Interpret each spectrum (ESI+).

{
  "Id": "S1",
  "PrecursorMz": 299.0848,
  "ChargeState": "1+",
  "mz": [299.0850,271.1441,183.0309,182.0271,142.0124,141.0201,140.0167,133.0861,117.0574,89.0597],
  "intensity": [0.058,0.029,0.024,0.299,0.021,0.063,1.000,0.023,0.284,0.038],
  "ion": ["precursor","","","C8H8NO2S+","","","C6H6NOS+","","C8H7N+•",""]
}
Composition C16H15N2O2S+; not identified further. Confidence 0.99. RT = 3.6 min

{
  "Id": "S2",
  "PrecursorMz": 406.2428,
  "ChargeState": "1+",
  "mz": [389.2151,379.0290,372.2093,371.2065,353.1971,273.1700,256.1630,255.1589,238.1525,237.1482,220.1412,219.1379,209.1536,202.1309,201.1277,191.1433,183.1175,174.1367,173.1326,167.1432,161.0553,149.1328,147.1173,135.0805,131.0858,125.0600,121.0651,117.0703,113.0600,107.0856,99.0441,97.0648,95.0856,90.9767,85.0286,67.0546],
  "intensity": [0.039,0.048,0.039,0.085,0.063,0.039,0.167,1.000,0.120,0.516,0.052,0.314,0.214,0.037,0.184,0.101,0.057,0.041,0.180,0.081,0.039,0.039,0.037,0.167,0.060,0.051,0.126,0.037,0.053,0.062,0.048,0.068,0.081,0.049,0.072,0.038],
  "ion": ["","","","C19H31O7+","","","","C14H23O4+","","","","C14H19O2+","C13H21O2+","","C14H17O+","C13H19O+","C14H15+","","C13H17+","C11H19O+","","","","C9H11O+","C10H11+","C7H9O2+","C8H9O+","","C6H9O2+","C8H11+","C5H7O2+","C6H9O+","C7H11+","","C4H5O2+",""]
}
Ion C19H36NO8+, likely [M+NH4]+ of C19H32O8; structure open. Confidence 0.96. RT = 3.7 min

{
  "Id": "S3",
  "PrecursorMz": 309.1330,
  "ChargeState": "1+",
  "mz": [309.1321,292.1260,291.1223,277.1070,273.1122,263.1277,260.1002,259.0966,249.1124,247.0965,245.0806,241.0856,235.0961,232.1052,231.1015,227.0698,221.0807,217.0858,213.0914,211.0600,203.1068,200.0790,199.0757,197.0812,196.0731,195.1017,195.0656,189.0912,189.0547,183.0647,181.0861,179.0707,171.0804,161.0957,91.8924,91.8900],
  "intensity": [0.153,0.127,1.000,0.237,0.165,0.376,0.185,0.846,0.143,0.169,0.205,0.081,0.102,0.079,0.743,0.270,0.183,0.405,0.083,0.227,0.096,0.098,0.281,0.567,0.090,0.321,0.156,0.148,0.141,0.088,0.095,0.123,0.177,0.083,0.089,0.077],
  "ion": ["precursor","","C16H19O5+","C15H17O5+","C16H17O4+","C15H19O4+","","C15H15O4+","C14H17O4+","C14H15O4+","C14H13O4+","C15H13O3+","C13H15O4+","","C14H15O3+","C14H11O3+","C12H13O4+","C13H13O3+","C14H13O2+","C10H11O5+","C13H15O2+","","C13H11O2+","C10H13O4+","","C11H15O3+","C10H11O4+","C12H13O2+","C11H9O3+","C9H11O4+","C10H13O3+","C10H11O3+","C12H11O+","C11H13O+","",""]
}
Ion C16H21O6+, likely [M+H]+ of C16H20O6; structure open. Likely class: Prenol lipids. Confidence 0.94. RT = 4.0 min.
Chance of each structure for C16H20O6 [M+H]+: COC1=C(OC)C(=O)C(CCC2(C)CCC(=O)O2)=C(C)C1=O, p=30%; COC1=C(OC)C(=O)C(CC=C(C)CCC(=O)O)=C(C)C1=O, p=17%; COCC12C(=O)C(OC)=CC(=O)C1CC=C(C)C2CC(=O)O, p=9%; C=CCC1=C(C(C)(C)CC(=O)O)C(=O)C(OC)=C(OC)C1=O, p=4%; other, p=40%

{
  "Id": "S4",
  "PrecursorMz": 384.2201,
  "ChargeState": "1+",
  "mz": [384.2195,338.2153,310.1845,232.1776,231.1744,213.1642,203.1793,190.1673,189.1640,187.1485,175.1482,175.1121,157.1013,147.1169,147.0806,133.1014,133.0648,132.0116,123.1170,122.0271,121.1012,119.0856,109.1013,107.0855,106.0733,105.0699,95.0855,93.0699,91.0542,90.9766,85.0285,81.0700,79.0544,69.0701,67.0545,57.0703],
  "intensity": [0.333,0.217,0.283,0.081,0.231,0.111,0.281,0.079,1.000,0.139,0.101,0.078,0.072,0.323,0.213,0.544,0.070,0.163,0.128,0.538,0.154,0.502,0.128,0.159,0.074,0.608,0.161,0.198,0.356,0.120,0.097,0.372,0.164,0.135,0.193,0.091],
  "ion": ["precursor","C19H32NO2S+","C17H28NO2S+","","C16H23O+","C16H21+","C15H23+","","C14H21+","C14H19+","C13H19+","C12H15O+","C12H13+","C11H15+","C10H11O+","C10H13+","C9H9O+","C4H6NO2S+","C9H15+","C3H8NO2S+","C9H13+","C9H11+","C8H13+","C8H11+","","C8H9+","C7H11+","C7H9+","C7H7+","","C4H5O2+","C6H9+","C6H7+","C5H9+","C5H7+","C4H9+"]
}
Ion C20H34NO4S+, likely [M+H]+ of C20H33NO4S; structure open. Confidence 0.72. RT = 4.5 min

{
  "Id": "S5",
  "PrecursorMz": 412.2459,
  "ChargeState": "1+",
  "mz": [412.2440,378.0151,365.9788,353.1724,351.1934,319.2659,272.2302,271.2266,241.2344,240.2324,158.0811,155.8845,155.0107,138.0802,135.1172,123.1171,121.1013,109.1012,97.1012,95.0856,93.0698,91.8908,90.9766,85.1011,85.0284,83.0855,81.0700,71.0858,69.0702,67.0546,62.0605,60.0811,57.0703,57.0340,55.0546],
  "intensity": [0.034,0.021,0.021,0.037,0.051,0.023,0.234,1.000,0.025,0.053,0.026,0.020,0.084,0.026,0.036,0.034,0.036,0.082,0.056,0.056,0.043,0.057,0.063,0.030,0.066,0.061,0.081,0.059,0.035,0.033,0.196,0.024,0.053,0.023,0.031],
  "ion": ["precursor","","","","C16H32O6P+","","","C16H31O3+","","C15H30NO+","","","C3H8O5P+","","","","","C8H13+","C7H13+","C7H11+","C7H9+","","","","C4H5O2+","C6H11+","C6H9+","C5H11+","","","C2H8NO+","","C4H9+","",""]
}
LPE 13:0, C18H38NO7P, [M+H]+; lysophosphatidylethanolamine by its class-specific fragments. RT = 4.5 min

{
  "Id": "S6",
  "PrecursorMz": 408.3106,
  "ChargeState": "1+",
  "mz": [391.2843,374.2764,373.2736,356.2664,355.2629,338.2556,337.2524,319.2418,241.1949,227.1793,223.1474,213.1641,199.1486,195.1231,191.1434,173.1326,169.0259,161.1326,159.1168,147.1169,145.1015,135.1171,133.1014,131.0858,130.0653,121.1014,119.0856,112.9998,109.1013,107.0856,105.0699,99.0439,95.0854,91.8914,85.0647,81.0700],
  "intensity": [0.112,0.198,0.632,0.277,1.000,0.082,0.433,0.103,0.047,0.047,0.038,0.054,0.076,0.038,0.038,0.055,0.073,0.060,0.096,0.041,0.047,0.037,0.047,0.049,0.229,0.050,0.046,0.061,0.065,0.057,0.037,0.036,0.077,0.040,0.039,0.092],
  "ion": ["C24H39O4+","","C24H37O3+","","C24H35O2+","","C24H33O+","C24H31+","","","","C16H21+","C15H19+","","","C13H17+","","C12H17+","C12H15+","C11H15+","C11H13+","","C10H13+","C10H11+","","C9H13+","C9H11+","","C8H13+","C8H11+","","","C7H11+","","","C6H9+"]
}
Composition C24H42NO4+; not identified further. Likely class: Steroids and steroid derivatives. Confidence 1.00. RT = 4.6 min

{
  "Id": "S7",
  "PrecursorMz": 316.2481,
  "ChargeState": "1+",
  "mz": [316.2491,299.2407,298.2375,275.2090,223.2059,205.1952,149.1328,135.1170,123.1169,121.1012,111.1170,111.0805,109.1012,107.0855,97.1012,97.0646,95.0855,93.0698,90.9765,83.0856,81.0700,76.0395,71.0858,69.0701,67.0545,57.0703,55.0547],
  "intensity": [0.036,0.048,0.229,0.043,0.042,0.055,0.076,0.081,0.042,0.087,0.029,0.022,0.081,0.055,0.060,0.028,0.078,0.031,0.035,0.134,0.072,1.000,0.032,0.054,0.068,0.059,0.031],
  "ion": ["precursor","","C17H32NO3+","","C15H27O+","C15H25+","C11H17+","C10H15+","C9H15+","C9H13+","C8H15+","C7H11O+","C8H13+","C8H11+","C7H13+","C6H9O+","C7H11+","C7H9+","","C6H11+","C6H9+","C2H6NO2+","C5H11+","C5H9+","C5H7+","C4H9+","C4H7+"]
}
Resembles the [M+H]+ spectrum of 3-hydroxyhexadecanoyl glycine (CCCCCCCCCCCCCC(O)CC(=O)NCC(=O)O, m/z 330.2639); the precursor differs by -CH2. Likely C17H33NO4, observed as [M+H]+. Likely change: one CH2 fewer (demethylated form or lower homolog). RT = 5.2 min

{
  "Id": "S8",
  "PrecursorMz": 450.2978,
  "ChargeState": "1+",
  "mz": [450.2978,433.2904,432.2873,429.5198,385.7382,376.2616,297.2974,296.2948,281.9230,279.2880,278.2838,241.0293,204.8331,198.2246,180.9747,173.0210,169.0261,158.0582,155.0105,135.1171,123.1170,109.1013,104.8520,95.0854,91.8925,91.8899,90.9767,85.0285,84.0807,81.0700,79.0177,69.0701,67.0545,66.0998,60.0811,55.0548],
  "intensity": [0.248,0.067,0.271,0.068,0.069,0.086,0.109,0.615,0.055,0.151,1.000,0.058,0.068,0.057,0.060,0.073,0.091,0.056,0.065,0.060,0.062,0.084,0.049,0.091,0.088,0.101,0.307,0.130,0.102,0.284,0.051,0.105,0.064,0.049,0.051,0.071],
  "ion": ["precursor","","C22H43NO5P+","","","C19H39NO4P+","","C19H38NO+","","","C19H36N+","","","","","C3H10O6P+","C4H10O5P+","C3H13NO4P+","C3H8O5P+","C10H15+","C9H15+","C8H13+","","C7H11+","","","","C4H5O2+","C5H10N+","C6H9+","C5H3O+","C5H9+","C5H7+","","C3H10N+","C4H7+"]
}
Composition C22H45NO6P+; not identified further. Likely class: Glycerophospholipids. Confidence 1.00. RT = 5.3 min

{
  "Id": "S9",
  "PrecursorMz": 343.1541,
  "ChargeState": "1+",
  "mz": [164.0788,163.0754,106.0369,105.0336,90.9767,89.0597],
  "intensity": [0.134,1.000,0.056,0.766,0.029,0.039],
  "ion": ["","C10H11O2+","","C7H5O+","",""]
}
Composition C20H23O5+; not identified further. Likely class: Benzene and substituted derivatives. Confidence 1.00. RT = 5.6 min

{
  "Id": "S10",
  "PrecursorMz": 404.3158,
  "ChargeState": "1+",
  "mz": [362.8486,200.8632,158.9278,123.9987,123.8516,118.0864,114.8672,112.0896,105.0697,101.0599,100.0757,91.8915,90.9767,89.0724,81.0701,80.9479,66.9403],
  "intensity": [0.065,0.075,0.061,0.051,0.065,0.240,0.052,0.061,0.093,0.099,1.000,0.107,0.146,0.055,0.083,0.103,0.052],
  "ion": ["","","","","","C5H12NO2+","","","C8H9+","C5H9O2+","C5H10NO+","","","","C6H9+","",""]
}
Ion C25H42NO3+, likely [M+H]+ of C25H41NO3; structure open. Confidence 0.96. RT = 6.1 min

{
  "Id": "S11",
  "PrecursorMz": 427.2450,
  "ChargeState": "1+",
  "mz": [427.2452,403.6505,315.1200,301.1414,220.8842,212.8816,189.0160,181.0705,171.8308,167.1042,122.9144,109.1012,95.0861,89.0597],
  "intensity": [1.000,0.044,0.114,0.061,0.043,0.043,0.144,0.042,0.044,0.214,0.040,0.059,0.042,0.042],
  "ion": ["precursor","","C16H20NaO5+","C16H22NaO4+","","","C8H6NaO4+","","","C8H16NaO2+","","C8H13+","C7H11+",""]
}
Ion C24H36NaO5+, likely [M+Na]+ of C24H36O5; structure open. Likely class: Benzene and substituted derivatives. Confidence 0.93. RT = 6.5 min.
Chance of each structure for C24H36O5 [M+Na]+: CCCCC(CC)COC(=O)c1ccccc1C(=O)OCC(CC)CCC(C)=O (in silico), p=8%; 2-O-octanoyl 1-O-octyl benzene-1,2-dicarboxylate, CCCCCCCCOC(=O)c1ccccc1C(=O)OC(=O)CCCCCCC, p=5%; other, p=87%

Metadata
Sample origin: Homo sapiens
MS platform: Q Exactive
Study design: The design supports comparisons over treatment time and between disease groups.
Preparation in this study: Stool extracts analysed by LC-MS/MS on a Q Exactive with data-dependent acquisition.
Clinical group: Crohn's disease
Material: feces
Time: week 0
Data set: Untargeted Metabolomics Samples UCSD
Accession: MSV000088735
